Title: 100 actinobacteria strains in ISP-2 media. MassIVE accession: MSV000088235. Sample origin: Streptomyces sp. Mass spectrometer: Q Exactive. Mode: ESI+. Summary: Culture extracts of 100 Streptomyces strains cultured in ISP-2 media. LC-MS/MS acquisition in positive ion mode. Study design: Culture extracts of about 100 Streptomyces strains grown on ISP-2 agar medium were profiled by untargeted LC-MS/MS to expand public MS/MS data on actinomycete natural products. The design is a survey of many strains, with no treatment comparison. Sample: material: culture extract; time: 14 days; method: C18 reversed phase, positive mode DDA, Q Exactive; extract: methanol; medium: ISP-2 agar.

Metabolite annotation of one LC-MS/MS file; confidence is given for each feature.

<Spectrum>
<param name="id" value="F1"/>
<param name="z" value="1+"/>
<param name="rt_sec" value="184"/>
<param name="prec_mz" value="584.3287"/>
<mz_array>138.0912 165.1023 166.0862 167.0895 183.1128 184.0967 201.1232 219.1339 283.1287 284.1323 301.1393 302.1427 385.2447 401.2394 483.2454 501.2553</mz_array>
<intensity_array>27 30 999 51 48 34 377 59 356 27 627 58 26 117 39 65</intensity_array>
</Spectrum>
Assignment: Fragment formulas: 301.1393 C13H21N2O6+, 166.0862 C9H12NO2+. Composition C27H46N5O9+; not identified further. (p = 0.97)

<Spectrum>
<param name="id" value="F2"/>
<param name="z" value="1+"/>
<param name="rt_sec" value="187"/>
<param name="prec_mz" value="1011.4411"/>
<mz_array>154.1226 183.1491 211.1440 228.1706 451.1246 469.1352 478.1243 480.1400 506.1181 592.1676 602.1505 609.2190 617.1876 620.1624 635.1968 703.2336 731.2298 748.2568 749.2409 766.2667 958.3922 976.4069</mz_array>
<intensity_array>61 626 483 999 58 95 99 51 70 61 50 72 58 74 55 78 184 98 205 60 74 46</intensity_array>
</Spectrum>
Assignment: Unknown.

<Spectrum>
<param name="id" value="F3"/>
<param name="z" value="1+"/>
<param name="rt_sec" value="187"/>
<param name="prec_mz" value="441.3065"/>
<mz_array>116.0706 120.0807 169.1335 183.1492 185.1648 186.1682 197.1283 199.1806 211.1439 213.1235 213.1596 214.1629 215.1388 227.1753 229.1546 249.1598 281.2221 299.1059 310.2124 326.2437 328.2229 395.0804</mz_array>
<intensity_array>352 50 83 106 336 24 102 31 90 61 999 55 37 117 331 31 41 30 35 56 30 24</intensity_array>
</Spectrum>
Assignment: Fragments: 213.1596 C11H21N2O2+, 116.0706 C5H10NO2+. C22H41N4O5+; most likely C22H40N4O5 as [M+H]+. No structure assigned. (p = 0.98)

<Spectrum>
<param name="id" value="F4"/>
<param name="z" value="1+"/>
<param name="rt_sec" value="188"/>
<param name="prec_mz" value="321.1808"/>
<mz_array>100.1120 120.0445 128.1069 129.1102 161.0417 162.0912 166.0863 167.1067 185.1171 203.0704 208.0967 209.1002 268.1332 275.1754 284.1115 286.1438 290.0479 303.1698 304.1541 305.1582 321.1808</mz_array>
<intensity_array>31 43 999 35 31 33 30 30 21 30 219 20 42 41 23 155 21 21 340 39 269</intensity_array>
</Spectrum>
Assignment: C17H25N2O4+; most likely C17H24N2O4 as [M+H]+. No structure assigned. (p = 0.87)

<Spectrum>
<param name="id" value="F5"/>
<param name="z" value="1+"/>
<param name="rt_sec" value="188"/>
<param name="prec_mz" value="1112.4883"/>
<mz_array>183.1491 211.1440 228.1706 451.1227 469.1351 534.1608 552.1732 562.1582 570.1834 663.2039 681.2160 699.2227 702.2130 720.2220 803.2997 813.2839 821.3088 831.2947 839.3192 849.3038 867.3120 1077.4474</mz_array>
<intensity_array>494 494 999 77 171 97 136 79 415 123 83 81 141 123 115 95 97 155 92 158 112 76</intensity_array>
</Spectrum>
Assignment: No confident match or formula.

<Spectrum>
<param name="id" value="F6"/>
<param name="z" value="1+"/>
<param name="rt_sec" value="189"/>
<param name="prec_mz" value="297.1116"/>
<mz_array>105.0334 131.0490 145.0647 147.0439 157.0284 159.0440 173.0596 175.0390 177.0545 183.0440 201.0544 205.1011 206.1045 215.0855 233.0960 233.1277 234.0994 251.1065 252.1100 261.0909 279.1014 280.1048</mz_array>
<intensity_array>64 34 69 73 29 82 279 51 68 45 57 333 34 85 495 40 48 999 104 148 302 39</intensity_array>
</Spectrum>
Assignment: Composition C18H17O4+; not identified further. (p = 1.00)

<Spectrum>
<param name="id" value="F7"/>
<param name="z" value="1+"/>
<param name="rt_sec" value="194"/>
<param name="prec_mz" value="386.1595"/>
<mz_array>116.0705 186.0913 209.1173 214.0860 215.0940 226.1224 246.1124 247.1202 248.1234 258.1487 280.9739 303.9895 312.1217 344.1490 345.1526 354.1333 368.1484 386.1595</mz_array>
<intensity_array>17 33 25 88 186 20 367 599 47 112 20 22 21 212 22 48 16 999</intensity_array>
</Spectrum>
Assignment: Peaks explained: 344.1490 C19H22NO5+, 258.1487 C16H20NO2+, 246.1124 C14H16NO3+, 214.0860 C13H12NO2+. C21H24NO6+; most likely C21H23NO6 as [M+H]+. No structure assigned. Class: Tropones. (p = 0.87).
Chance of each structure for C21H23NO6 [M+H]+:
Colchiceine, COc1cc2c(c(OC)c1OC)-c1ccc(O)c(=O)cc1C(NC(C)=O)CC2 (0.49)
2-Demethylcolchicine, COc1cc2c(c(OC)c1O)-c1ccc(OC)c(=O)cc1C(NC(C)=O)CC2 (0.13)
3-Desmethylcolchicine, COc1c(O)cc2c(c1OC)-c1ccc(OC)c(=O)cc1C(NC(C)=O)CC2 (0.04)
not listed (0.34)

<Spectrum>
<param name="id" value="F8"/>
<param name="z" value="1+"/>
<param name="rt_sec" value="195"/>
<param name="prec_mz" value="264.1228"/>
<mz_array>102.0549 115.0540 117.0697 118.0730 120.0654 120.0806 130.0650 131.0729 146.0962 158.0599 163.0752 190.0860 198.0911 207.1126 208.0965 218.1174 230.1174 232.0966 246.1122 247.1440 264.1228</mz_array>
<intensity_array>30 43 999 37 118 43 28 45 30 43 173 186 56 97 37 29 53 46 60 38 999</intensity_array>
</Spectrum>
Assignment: Composition C14H18NO4+; not identified further. (p = 1.00)

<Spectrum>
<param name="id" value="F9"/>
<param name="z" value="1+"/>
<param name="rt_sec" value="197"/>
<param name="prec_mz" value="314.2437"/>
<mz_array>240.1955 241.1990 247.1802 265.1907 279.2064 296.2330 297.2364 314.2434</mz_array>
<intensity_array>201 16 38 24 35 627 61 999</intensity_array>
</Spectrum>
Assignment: Tentative composition C16H32N3O3+. (p = 0.64)

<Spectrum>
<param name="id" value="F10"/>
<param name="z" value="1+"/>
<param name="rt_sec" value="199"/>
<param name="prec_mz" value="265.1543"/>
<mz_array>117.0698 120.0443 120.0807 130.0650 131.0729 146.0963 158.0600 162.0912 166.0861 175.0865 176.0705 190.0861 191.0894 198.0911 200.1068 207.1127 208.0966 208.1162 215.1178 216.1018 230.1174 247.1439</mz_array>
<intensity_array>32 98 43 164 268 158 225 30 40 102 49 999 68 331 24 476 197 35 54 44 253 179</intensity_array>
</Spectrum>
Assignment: Peaks explained: 230.1174 C14H16NO2+, 207.1127 C11H15N2O2+, 198.0911 C13H12NO+, 190.0861 C11H12NO2+. Tentative composition C14H21N2O3+. (p = 0.84)

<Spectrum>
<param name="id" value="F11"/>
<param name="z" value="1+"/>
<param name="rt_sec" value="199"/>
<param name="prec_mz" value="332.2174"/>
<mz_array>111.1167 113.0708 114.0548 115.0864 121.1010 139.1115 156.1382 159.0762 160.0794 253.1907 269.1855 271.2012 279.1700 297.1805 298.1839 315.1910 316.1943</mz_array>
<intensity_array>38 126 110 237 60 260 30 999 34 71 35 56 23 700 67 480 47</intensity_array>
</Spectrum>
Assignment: Assigned ions: 297.1805 C15H25N2O4+, 159.0762 C6H11N2O3+. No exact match. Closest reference: 3-hydroxydecenoyl citrulline, CCCCCCCC(O)CC(=O)NC(CCCNC(N)=O)C(=O)O ([M+H]+ 346.2336), shifted by -14.0157 (-CH2). Formula C15H29N3O5, [M+H]+. Probably one CH2 fewer (demethylated form or lower homolog); the site is not known. The link is tentative.

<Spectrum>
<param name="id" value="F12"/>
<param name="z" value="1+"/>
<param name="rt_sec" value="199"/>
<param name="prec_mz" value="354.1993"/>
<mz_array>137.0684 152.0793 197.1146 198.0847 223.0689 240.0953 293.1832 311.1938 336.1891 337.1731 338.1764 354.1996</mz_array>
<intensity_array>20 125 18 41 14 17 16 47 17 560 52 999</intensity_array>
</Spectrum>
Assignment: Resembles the [M+Na]+ spectrum of 3-hydroxylauroyl citrulline (CCCCCCCCCC(O)CC(=O)NC(CCCNC(N)=O)C(=O)O, m/z 396.2469); the precursor differs by -C3H6. Formula C15H29N3O5, [M+Na]+. Likely change: C3H6 fewer (shorter chain).

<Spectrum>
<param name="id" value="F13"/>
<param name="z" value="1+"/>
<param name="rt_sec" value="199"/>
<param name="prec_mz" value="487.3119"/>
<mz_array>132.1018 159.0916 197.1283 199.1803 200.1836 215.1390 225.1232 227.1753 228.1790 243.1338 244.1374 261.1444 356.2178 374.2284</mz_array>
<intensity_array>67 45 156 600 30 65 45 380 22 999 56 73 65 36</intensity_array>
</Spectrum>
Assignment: Assigned ions: 243.1338 C11H19N2O4+, 227.1753 C12H23N2O2+, 199.1803 C11H23N2O+. C23H43N4O7+; most likely C23H42N4O7 as [M+H]+. No structure assigned. (p = 0.95)

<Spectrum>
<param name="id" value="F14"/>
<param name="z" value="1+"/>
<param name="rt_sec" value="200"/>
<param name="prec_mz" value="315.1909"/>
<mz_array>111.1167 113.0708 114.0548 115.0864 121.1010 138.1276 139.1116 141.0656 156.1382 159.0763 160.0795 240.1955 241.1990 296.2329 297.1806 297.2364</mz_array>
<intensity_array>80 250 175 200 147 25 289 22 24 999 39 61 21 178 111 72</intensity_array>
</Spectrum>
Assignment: Tentative composition C15H27N2O5+. (p = 0.75)

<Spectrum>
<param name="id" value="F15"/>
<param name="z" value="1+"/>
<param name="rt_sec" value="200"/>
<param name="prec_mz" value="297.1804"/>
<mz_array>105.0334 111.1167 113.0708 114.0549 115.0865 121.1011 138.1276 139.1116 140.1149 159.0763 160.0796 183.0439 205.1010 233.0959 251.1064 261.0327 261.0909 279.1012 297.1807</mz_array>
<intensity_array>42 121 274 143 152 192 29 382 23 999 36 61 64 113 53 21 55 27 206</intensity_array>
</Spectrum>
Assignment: Assigned ions: 159.0763 C6H11N2O3+, 139.1116 C9H15O+. Composition C15H25N2O4+; not identified further. Class: Carboxylic acids and derivatives. (p = 0.99)

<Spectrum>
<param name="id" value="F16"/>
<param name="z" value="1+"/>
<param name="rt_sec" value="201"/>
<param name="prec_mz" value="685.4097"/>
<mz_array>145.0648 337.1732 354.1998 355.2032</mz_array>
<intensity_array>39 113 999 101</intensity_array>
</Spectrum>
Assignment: C30H58N6NaO10+; most likely C15H29N3O5 as [2M+Na]+. No structure assigned. Class: Carboxylic acids and derivatives. This ion alone may not settle the call. (p = 0.93)

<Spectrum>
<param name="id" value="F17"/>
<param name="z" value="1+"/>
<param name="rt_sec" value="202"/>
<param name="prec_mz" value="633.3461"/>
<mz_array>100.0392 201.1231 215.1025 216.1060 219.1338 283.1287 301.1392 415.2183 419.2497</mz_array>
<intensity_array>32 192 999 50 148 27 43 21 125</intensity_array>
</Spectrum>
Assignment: C27H49N6O11+; most likely C27H48N6O11 as [M+H]+. No structure assigned. Class: Fatty Acyls. (p = 0.97).
Chance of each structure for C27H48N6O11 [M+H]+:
O=C(O)CCC(=O)NCCCCCN(O)C(=O)CCC(=O)NCCCCCN(O)C(=O)CCC(=O)NCCCCC[N+](=O)[O-] (in silico) (0.14)
CC(=O)N(O)CCCNC(=O)CCC(=O)N(O)CCCCCNC(=O)CCC(=O)N(O)CCCCCNC(=O)CCC(=O)O (in silico) (0.03)
not listed (0.83)

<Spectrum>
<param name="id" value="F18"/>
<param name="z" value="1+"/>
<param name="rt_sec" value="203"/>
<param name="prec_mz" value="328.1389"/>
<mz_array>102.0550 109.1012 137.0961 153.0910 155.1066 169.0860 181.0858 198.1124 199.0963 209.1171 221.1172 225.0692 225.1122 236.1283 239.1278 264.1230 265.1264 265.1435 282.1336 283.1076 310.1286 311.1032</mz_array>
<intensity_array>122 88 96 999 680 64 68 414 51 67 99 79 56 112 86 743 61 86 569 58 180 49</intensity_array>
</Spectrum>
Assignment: Main product ions: 264.1230 C14H18NO4+, 155.1066 C9H15O2+, 153.0910 C9H13O2+. C15H22NO7+; most likely C15H21NO7 as [M+H]+. No structure assigned. Class: Carboxylic acids and derivatives. (p = 0.98).
Chance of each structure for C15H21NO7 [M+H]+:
CC12CCC(C(=O)NC(CCC(=O)O)C(=O)O)(OC1=O)C2(C)C (in silico) (0.12)
not listed (0.88)

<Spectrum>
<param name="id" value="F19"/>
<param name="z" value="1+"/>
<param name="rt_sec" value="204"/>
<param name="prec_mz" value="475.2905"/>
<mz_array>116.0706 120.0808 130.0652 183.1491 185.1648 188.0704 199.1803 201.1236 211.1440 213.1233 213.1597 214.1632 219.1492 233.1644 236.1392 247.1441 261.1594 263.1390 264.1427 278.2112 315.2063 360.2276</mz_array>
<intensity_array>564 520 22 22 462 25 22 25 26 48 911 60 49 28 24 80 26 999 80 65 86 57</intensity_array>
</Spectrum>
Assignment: Fragments: 263.1390 C14H19N2O3+, 213.1597 C11H21N2O2+, 120.0808 C8H10N+, 116.0706 C5H10NO2+. C25H39N4O5+; most likely C25H38N4O5 as [M+H]+. No structure assigned. Class: Polypeptides. (p = 0.98).
Chance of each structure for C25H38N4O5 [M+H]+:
CC(C)CC(N)C(=O)NC(C(=O)NC(Cc1ccccc1)C(=O)N1CCCC1C(=O)O)C(C)C (in silico) (0.06)
CCC(C)C(N)C(=O)NC(C(=O)NC(Cc1ccccc1)C(=O)N1CCCC1C(=O)O)C(C)C (in silico) (0.04)
not listed (0.90)

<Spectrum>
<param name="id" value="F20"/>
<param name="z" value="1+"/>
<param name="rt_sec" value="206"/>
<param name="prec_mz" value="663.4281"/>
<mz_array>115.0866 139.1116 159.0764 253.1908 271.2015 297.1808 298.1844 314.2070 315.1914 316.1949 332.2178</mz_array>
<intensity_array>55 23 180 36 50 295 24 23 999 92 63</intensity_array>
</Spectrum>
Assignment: Composition C30H59N6O10+; not identified further. Class: Carboxylic acids and derivatives. (p = 0.98).
Chance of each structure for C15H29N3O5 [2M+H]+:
3-hydroxynonanoyl citrulline, CCCCCCC(O)CC(=O)NC(CCCNC(N)=O)C(=O)O (in silico) (0.10)
not listed (0.90)

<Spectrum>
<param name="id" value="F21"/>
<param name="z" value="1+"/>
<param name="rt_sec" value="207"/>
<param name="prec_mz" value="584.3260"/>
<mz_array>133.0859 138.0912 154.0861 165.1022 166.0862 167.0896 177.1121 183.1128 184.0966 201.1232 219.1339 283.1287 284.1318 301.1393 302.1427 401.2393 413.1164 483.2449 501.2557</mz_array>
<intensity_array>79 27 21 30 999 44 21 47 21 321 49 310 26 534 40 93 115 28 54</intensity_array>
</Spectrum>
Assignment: Peaks explained: 301.1393 C13H21N2O6+, 283.1287 C13H19N2O5+, 201.1232 C9H17N2O3+, 166.0862 C9H12NO2+. Composition C27H46N5O9+; not identified further. (p = 0.97)

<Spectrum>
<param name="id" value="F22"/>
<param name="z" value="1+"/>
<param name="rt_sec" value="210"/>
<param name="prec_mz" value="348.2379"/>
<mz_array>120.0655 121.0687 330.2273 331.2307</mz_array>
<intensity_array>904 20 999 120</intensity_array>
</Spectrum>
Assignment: Main product ions: 330.2273 C17H32NO5+, 120.0655 C4H10NO3+. C17H34NO6+; most likely C17H33NO6 as [M+H]+. No structure assigned. Class: Carboxylic acids and derivatives. (p = 0.91)

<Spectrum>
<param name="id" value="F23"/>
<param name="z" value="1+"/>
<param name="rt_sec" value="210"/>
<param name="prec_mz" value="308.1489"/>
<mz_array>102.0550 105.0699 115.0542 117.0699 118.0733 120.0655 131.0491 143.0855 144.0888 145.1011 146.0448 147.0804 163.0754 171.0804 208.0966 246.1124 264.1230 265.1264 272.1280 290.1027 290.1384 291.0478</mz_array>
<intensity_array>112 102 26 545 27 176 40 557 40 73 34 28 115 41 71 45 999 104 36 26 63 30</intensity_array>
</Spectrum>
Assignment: C16H22NO5+; most likely C16H21NO5 as [M+H]+. No structure assigned. Class: Carboxylic acids and derivatives. (p = 0.81)

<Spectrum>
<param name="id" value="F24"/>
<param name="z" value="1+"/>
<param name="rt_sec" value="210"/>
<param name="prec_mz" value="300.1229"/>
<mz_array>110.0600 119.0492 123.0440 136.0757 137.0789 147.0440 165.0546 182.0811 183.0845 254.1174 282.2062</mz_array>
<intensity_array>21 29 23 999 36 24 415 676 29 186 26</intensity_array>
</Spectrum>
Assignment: Fragment formulas: 182.0811 C9H12NO3+, 136.0757 C8H10NO+. C17H18NO4+; most likely C17H17NO4 as [M+H]+. No structure assigned. Class: Carboxylic acids and derivatives. (p = 0.99).
Chance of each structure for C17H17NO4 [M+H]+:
3-(4-hydroxyphenyl)-2-[(2-phenylacetyl)amino]propanoic acid, O=C(Cc1ccccc1)NC(Cc1ccc(O)cc1)C(=O)O (0.30)
not listed (0.70)

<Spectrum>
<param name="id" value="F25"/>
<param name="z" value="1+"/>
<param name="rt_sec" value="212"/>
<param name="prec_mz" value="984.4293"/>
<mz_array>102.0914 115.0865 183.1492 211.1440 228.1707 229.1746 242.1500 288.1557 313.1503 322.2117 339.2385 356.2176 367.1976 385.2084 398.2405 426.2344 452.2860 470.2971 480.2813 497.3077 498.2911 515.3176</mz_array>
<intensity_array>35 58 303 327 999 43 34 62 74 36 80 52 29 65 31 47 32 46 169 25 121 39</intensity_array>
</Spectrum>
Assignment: Not annotated.
